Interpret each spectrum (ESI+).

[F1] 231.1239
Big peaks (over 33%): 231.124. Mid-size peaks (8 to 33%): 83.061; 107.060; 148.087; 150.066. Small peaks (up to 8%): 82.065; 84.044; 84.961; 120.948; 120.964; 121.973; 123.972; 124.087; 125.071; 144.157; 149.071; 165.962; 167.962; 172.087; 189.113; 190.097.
C12H15N4O+; most likely C12H14N4O as [M+H]+. No structure assigned. Elutes at 6.5 min.
Candidates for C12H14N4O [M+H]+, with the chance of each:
Cc1cc(-n2c(C)nc(C)cc2=O)nc(C)n1 (in silico): 6%
Cc1cc(N2N=C(C3CC3)CC2=O)nc(C)n1: 4%
none of these: 90%
Annotated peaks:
231.124: precursor
190.097: C10H12N3O+ (loss of C2H3N)
189.113: C10H13N4+ (loss of C2H2O)
172.087: C10H10N3+ (loss of C2H5NO)
150.066: C7H8N3O+ (loss of C5H7N)
149.071: C8H9N2O+ (loss of C4H6N2)
148.087: C8H10N3+ (loss of C4H5NO)
125.071: C6H9N2O+ (loss of C6H6N2)
124.087: C6H10N3+ (loss of C6H5NO)
107.060: C6H7N2+ (loss of C6H8N2O)
84.044: C4H6NO+ (loss of C8H9N3)
83.061: C4H7N2+ (loss of C8H8N2O)
82.065: C5H8N+ (loss of C7H7N3O)

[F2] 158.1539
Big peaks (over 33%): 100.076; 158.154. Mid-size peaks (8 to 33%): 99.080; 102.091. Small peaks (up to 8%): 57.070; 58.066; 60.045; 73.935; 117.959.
Composition C9H20NO+; not identified further. Elutes at 6.5 min.
Annotated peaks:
158.154: precursor
102.091: C5H12NO+ (loss of C4H8)
100.076: C5H10NO+ (loss of C4H10)
99.080: C6H11O+ (loss of C3H9N)
60.045: C2H6NO+ (loss of C7H14)
58.066: C3H8N+ (loss of C6H12O)
57.070: C4H9+ (loss of C5H11NO)

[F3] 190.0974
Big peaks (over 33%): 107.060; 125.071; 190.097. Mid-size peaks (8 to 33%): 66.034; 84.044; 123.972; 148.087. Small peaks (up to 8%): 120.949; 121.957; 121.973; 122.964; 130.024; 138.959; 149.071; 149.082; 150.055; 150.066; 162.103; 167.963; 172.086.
Composition C10H12N3O+; not identified further. Elutes at 6.6 min.
Annotated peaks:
190.097: precursor
149.071: C8H9N2O+ (loss of C2H3N)
148.087: C8H10N3+ (loss of C2H2O)
125.071: C6H9N2O+ (loss of C4H3N)
107.060: C6H7N2+ (loss of C4H5NO)
84.044: C4H6NO+ (loss of C6H6N2)
66.034: C4H4N+ (loss of C6H8N2O)

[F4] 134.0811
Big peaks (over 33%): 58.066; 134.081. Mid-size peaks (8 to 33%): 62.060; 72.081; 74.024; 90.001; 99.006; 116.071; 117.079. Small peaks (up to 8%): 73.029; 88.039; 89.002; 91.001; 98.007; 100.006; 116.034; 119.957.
Composition C5H12NO3+; not identified further. Elutes at 6.6 min.
Annotated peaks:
134.081: precursor
116.071: C5H10NO2+ (loss of H2O)
88.039: C3H6NO2+ (loss of C2H6O)
74.024: C2H4NO2+ (loss of C3H8O)
73.029: C3H5O2+ (loss of C2H7NO)
72.081: C4H10N+ (loss of CH2O3)
62.060: C2H8NO+ (loss of C3H4O2)
58.066: C3H8N+ (loss of C2H4O3)

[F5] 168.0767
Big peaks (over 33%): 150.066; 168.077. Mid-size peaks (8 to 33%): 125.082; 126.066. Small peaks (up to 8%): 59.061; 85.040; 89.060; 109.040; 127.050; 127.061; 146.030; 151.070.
C7H10N3O2+; most likely C7H9N3O2 as [M+H]+. No structure assigned. Elutes at 6.6 min.
Candidates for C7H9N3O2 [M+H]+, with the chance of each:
N-(6-methoxypyrimidin-4-yl)acetamide, COc1cc(NC(C)=O)ncn1: 6%
CC(=O)c1c(N)nc(C)[nH]c1=O (in silico): 4%
N-(2-methyl-6-oxo-1H-pyrimidin-4-yl)acetamide, CC(=O)Nc1cc(=O)[nH]c(C)n1 (in silico): 3%
none of these: 87%
Annotated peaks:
168.077: precursor
150.066: C7H8N3O+ (loss of H2O)
127.050: C5H7N2O2+ (loss of C2H3N)
126.066: C5H8N3O+ (loss of C2H2O)

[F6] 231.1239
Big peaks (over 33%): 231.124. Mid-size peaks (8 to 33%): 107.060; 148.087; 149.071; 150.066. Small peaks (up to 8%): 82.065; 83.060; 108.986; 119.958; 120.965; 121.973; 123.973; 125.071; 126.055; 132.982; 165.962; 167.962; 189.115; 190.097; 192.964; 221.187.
Composition C12H15N4O+; not identified further. Elutes at 6.7 min.
Annotated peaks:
231.124: precursor
190.097: C10H12N3O+ (loss of C2H3N)
150.066: C7H8N3O+ (loss of C5H7N)
149.071: C8H9N2O+ (loss of C4H6N2)
148.087: C8H10N3+ (loss of C4H5NO)
125.071: C6H9N2O+ (loss of C6H6N2)
107.060: C6H7N2+ (loss of C6H8N2O)
83.060: C4H7N2+ (loss of C8H8N2O)
82.065: C5H8N+ (loss of C7H7N3O)

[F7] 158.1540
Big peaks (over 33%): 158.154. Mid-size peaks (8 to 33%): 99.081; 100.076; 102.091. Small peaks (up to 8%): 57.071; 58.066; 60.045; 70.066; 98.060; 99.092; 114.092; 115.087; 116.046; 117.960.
C9H20NO+; most likely C9H19NO as [M+H]+. No structure assigned. Elutes at 6.7 min.
Candidates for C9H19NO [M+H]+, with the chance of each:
N,N-dibutylformamide, CCCCN(C=O)CCCC: 8%
N-heptylacetamide, CCCCCCCNC(C)=O: 5%
3-methyl-N-propylpentanamide, CCCNC(=O)CC(C)CC: 5%
none of these: 82%
Annotated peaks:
158.154: precursor
114.092: C6H12NO+ (loss of C3H8)
102.091: C5H12NO+ (loss of C4H8)
100.076: C5H10NO+ (loss of C4H10)
99.081: C6H11O+ (loss of C3H9N)
70.066: C4H8N+ (loss of C5H12O)
60.045: C2H6NO+ (loss of C7H14)
58.066: C3H8N+ (loss of C6H12O)
57.071: C4H9+ (loss of C5H11NO)

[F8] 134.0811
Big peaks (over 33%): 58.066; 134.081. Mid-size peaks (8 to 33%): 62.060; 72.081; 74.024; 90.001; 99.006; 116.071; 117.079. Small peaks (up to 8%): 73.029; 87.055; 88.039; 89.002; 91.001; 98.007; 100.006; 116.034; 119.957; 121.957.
Composition C5H12NO3+; not identified further. Elutes at 6.7 min.
Annotated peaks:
134.081: precursor
116.071: C5H10NO2+ (loss of H2O)
88.039: C3H6NO2+ (loss of C2H6O)
74.024: C2H4NO2+ (loss of C3H8O)
73.029: C3H5O2+ (loss of C2H7NO)
72.081: C4H10N+ (loss of CH2O3)
62.060: C2H8NO+ (loss of C3H4O2)
58.066: C3H8N+ (loss of C2H4O3)

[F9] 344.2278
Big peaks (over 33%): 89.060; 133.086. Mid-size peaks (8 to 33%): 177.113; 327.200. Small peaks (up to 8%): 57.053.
Best structure, with high confidence: heptaethylene glycol, OCCOCCOCCOCCOCCOCCOCCO (C14H30O8, [M+NH4]+). Elutes at 6.8 min.
Candidates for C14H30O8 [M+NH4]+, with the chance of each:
heptaethylene glycol, OCCOCCOCCOCCOCCOCCOCCO: 96%
none of these: 4%
Annotated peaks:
327.200: C14H31O8+ (loss of NH3)
177.113: C8H17O4+ (loss of C6H17NO4)
133.086: C6H13O3+
89.060: C4H9O2+

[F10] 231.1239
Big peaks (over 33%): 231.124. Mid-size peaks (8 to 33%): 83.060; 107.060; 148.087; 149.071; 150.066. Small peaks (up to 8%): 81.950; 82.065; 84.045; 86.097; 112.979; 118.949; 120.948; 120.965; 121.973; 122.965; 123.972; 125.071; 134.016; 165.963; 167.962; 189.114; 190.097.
C12H15N4O+; most likely C12H14N4O as [M+H]+. No structure assigned. Elutes at 6.8 min.
Candidates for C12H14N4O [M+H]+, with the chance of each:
Cc1cc(-n2c(C)nc(C)cc2=O)nc(C)n1 (in silico): 6%
Cc1cc(N2N=C(C3CC3)CC2=O)nc(C)n1: 4%
none of these: 90%
Annotated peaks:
231.124: precursor
190.097: C10H12N3O+ (loss of C2H3N)
189.114: C10H13N4+ (loss of C2H2O)
150.066: C7H8N3O+ (loss of C5H7N)
149.071: C8H9N2O+ (loss of C4H6N2)
148.087: C8H10N3+ (loss of C4H5NO)
125.071: C6H9N2O+ (loss of C6H6N2)
107.060: C6H7N2+ (loss of C6H8N2O)
83.060: C4H7N2+ (loss of C8H8N2O)
82.065: C5H8N+ (loss of C7H7N3O)

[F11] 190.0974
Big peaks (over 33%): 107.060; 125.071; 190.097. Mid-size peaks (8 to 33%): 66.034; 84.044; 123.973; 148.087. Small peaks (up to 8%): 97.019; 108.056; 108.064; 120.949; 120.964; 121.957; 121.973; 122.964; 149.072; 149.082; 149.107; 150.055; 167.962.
C10H12N3O+; most likely C10H11N3O as [M+H]+. No structure assigned. Elutes at 6.8 min.
Candidates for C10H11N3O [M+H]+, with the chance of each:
Cc1cc(C)n2c(=O)cc(C)nc2n1 (in silico): 20%
none of these: 80%
Annotated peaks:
190.097: precursor
149.072: C8H9N2O+ (loss of C2H3N)
148.087: C8H10N3+ (loss of C2H2O)
125.071: C6H9N2O+ (loss of C4H3N)
107.060: C6H7N2+ (loss of C4H5NO)
84.044: C4H6NO+ (loss of C6H6N2)
66.034: C4H4N+ (loss of C6H8N2O)

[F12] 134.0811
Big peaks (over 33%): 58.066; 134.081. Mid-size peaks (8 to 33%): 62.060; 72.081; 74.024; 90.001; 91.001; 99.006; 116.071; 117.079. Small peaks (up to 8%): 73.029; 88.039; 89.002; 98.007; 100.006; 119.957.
Composition C5H12NO3+; not identified further. Elutes at 6.9 min.
Annotated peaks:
134.081: precursor
116.071: C5H10NO2+ (loss of H2O)
88.039: C3H6NO2+ (loss of C2H6O)
74.024: C2H4NO2+ (loss of C3H8O)
73.029: C3H5O2+ (loss of C2H7NO)
72.081: C4H10N+ (loss of CH2O3)
62.060: C2H8NO+ (loss of C3H4O2)
58.066: C3H8N+ (loss of C2H4O3)

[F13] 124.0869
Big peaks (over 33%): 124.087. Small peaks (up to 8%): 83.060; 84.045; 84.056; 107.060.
Composition C6H10N3+; not identified further. Elutes at 7.2 min.
Annotated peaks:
124.087: precursor
107.060: C6H7N2+ (loss of NH3)
84.056: C3H6N3+ (loss of C3H4)
83.060: C4H7N2+ (loss of C2H3N)

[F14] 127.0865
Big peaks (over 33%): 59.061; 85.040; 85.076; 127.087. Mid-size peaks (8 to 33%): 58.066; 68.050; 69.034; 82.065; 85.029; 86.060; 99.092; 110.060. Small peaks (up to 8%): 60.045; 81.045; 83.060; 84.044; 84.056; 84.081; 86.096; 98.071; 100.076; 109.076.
C6H11N2O+; most likely C6H10N2O as [M+H]+. No structure assigned. Elutes at 7.2 min.
Candidates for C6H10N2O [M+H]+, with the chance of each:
2,4-dimethyl-4,5-dihydro-1H-pyrimidin-6-one, CC1=NC(C)CC(=O)N1: 45%
2-methyl-1,4,5,6-tetrahydro-1,3-diazepin-7-one, CC1=NCCCC(=O)N1: 6%
none of these: 49%
Annotated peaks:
127.087: precursor
110.060: C6H8NO+ (loss of NH3)
99.092: C5H11N2+ (loss of CO)
86.060: C4H8NO+ (loss of C2H3N)
85.076: C4H9N2+ (loss of C2H2O)
85.040: C3H5N2O+ (loss of C3H6)
84.044: C4H6NO+ (loss of C2H5N)
82.065: C5H8N+ (loss of CH3NO)
81.045: C4H5N2+ (loss of C2H6O)
69.034: C4H5O+ (loss of C2H6N2)
68.050: C4H6N+ (loss of C2H5NO)
59.061: C2H7N2+ (loss of C4H4O)
58.066: C3H8N+ (loss of C3H3NO)

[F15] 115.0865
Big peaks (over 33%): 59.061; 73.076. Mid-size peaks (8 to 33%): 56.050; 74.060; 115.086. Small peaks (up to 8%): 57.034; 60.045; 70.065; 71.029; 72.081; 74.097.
C5H11N2O+; most likely C5H10N2O as [M+H]+. No structure assigned. Elutes at 7.2 min.
Candidates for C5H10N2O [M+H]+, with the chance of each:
N-(1-aminopropylidene)acetamide, CCC(N)=NC(C)=O: 11%
N-ethanimidoyl-N-methylacetamide, CC(=N)N(C)C(C)=O: 5%
none of these: 84%
Annotated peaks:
115.086: precursor
74.060: C3H8NO+ (loss of C2H3N)
73.076: C3H9N2+ (loss of C2H2O)
72.081: C4H10N+ (loss of HNCO)
70.065: C4H8N+ (loss of CH3NO)
60.045: C2H6NO+ (loss of C3H5N)
59.061: C2H7N2+ (loss of C3H4O)
56.050: C3H6N+ (loss of C2H5NO)

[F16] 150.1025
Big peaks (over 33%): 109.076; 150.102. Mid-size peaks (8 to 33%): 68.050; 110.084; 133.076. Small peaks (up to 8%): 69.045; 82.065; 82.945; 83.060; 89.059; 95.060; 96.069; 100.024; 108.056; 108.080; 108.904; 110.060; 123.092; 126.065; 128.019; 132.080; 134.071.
Composition C8H12N3+; not identified further. Elutes at 7.3 min.
Annotated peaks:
150.102: precursor
134.071: C7H8N3+ (loss of CH4)
133.076: C8H9N2+ (loss of NH3)
123.092: C7H11N2+ (loss of HCN)
109.076: C6H9N2+ (loss of C2H3N)
108.080: C7H10N+ (loss of CH2N2)
108.056: C5H6N3+ (loss of C3H6)
83.060: C4H7N2+ (loss of C4H5N)
69.045: C3H5N2+ (loss of C5H7N)
68.050: C4H6N+ (loss of C4H6N2)

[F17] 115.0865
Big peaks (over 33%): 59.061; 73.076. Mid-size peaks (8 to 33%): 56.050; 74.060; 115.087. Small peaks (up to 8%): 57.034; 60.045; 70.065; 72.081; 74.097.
C5H11N2O+; most likely C5H10N2O as [M+H]+. No structure assigned. Elutes at 7.4 min.
Candidates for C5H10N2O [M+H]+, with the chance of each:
N-(1-aminopropylidene)acetamide, CCC(N)=NC(C)=O: 11%
N-ethanimidoyl-N-methylacetamide, CC(=N)N(C)C(C)=O: 5%
none of these: 84%
Annotated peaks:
115.087: precursor
74.060: C3H8NO+ (loss of C2H3N)
73.076: C3H9N2+ (loss of C2H2O)
70.065: C4H8N+ (loss of CH3NO)
60.045: C2H6NO+ (loss of C3H5N)
59.061: C2H7N2+ (loss of C3H4O)
56.050: C3H6N+ (loss of C2H5NO)

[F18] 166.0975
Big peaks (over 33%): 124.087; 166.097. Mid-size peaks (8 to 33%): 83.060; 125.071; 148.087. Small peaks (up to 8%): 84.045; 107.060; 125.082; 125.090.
C8H12N3O+; most likely C8H11N3O as [M+H]+. No structure assigned. Elutes at 7.4 min.
Candidates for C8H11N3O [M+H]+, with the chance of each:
N-(2,5-dimethylpyrimidin-4-yl)acetamide, CC(=O)Nc1nc(C)ncc1C (in silico): 9%
CC(=O)Nc1cnc(C)nc1C (in silico): 4%
CC(=O)Nc1nc(C)cnc1C (in silico): 4%
none of these: 83%
Annotated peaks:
166.097: precursor
148.087: C8H10N3+ (loss of H2O)
125.071: C6H9N2O+ (loss of C2H3N)
124.087: C6H10N3+ (loss of C2H2O)
83.060: C4H7N2+ (loss of C4H5NO)

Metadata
Source given for the study: environmental samples
MS platform: Q Exactive
Preparation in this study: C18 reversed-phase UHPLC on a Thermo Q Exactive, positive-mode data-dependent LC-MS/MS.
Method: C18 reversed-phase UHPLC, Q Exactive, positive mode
Data set: EMP 500 Metabolomics
MassIVE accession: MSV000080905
